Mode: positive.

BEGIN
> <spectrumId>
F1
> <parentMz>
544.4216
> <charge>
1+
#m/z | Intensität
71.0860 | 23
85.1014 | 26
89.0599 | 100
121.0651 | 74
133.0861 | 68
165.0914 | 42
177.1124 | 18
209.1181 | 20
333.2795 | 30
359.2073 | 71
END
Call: C30H58NO7+; most likely C30H54O7 as [M+NH4]+. No structure assigned. Class: Benzene and substituted derivatives. Confidence 0.97. Retention 13.9 min.
Peak assignments: 71.0860: C5H11+; 85.1014: C6H13+; 121.0651: C8H9O+; 165.0914: C10H13O2+; 209.1181: C12H17O3+; 359.2073: C18H31O7+

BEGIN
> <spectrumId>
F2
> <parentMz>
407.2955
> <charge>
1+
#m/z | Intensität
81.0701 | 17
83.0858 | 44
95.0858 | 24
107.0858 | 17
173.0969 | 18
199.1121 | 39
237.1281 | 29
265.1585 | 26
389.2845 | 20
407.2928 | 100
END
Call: Composition C28H39O2+; not identified further. Confidence 0.97. Retention 13.9 min.
Peak assignments: 81.0701: C6H9+; 83.0858: C6H11+; 95.0858: C7H11+; 107.0858: C8H11+; 173.0969: C12H13O+; 199.1121: C14H15O+; 237.1281: C17H17O+; 265.1585: C19H21O+; 389.2845: C28H37O+; 407.2928: precursor

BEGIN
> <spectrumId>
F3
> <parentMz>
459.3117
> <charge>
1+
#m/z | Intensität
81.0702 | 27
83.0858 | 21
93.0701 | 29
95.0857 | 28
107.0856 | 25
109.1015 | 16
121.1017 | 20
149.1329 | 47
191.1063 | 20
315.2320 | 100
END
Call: C28H43O5+; most likely C28H42O5 as [M+H]+. No structure assigned. Class: Prenol lipids. Confidence 0.93. Retention 13.8 min.
Peak assignments: 81.0702: C6H9+; 83.0858: C6H11+; 93.0701: C7H9+; 95.0857: C7H11+; 107.0856: C8H11+; 109.1015: C8H13+; 121.1017: C9H13+; 149.1329: C11H17+; 191.1063: C12H15O2+; 315.2320: C21H31O2+
Candidates for C28H42O5 [M+H]+, with the chance of each: Chaxine B, CC(C)C(C)C=CC(C)C1CCC2C(=CC(=O)OC3(C)CCC(O)CC3=O)C(=O)CCC21C: 41%; CC(C)C(C)C=CC(C)C1CCC2C(=CC(=O)OC3CCC(C)(O)C(=O)C3)C(=O)CCC21C: 16%; other: 43%

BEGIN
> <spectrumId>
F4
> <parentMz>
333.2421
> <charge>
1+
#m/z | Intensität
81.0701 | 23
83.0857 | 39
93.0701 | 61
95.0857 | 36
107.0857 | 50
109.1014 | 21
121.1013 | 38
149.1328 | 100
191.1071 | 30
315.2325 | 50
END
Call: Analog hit: FA 18:3;O | [M+H-H2O]+ | delta +56.0262 | +C3H4O. Ion formula C21H33O3+. The formula is firmer than the structure. Retention 13.9 min.
Peak assignments: 81.0701: C6H9+; 83.0857: C6H11+; 93.0701: C7H9+; 95.0857: C7H11+; 107.0857: C8H11+; 109.1014: C8H13+; 121.1013: C9H13+; 149.1328: C11H17+; 315.2325: C21H31O2+

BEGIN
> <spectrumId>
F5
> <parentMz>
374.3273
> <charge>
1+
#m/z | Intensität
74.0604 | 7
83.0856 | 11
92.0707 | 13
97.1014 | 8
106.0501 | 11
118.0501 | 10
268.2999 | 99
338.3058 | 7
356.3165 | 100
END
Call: C21H44NO4+; most likely C21H43NO4 as [M+H]+. No structure assigned. Confidence 0.97. Retention 13.7 min.
Peak assignments: 74.0604: C3H8NO+; 83.0856: C6H11+; 92.0707: C3H10NO2+; 97.1014: C7H13+; 106.0501: C3H8NO3+; 118.0501: C4H8NO3+; 268.2999: C18H38N+; 338.3058: C21H40NO2+; 356.3165: C21H42NO3+

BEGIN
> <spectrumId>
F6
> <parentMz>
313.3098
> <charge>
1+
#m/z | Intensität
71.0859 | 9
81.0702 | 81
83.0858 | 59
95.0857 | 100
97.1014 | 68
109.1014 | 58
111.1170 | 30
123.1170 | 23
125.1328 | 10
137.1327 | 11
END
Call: C20H41O2+; most likely C20H40O2 as [M+H]+. No structure assigned. Confidence 0.82. Retention 13.9 min.
Peak assignments: 71.0859: C5H11+; 81.0702: C6H9+; 83.0858: C6H11+; 95.0857: C7H11+; 97.1014: C7H13+; 109.1014: C8H13+; 111.1170: C8H15+; 123.1170: C9H15+; 125.1328: C9H17+; 137.1327: C10H17+

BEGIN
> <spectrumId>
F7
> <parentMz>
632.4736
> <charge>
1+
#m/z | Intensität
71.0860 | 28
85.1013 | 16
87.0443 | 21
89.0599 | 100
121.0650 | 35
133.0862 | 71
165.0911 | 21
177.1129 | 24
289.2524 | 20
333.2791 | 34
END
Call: Level 3: related to the [M+NH4]+ ion of Nonoxynol-9, CCCCCCCCCc1ccc(OCCOCCOCCOCCOCCOCCOCCOCCOCCO)cc1, with +CH2 -O (-1.9793 Da). That gives C34H62O9 ([M+NH4]+). Treat the relationship as a lead only. Retention 13.9 min.
Peak assignments: 71.0860: C5H11+; 85.1013: C6H13+; 87.0443: C4H7O2+; 121.0650: C8H9O+; 165.0911: C10H13O2+; 289.2524: C20H33O+; 333.2791: C22H37O2+

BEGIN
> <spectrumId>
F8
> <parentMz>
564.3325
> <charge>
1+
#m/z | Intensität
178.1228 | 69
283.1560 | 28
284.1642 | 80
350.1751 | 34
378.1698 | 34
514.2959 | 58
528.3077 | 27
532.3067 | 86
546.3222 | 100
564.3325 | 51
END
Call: Best ion formula, uncertain: C34H46NO6+. Confidence 0.53. Retention 13.8 min.
Peak assignments: 178.1228: C11H16NO+; 283.1560: C15H23O5+; 284.1642: C18H22NO2+; 350.1751: C22H24NO3+; 378.1698: C23H24NO4+; 514.2959: C33H40NO4+; 532.3067: C33H42NO5+; 546.3222: C34H44NO5+; 564.3325: precursor

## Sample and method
Species named by the depositors: Solanum lycopersicum
Mass spectrometer: Q Exactive
Sample: method: Scherzo column, positive ESI, Q Exactive; material: soil; extract: methanol-water (1:1)
Title: Tomato Endophyte Positive Mode
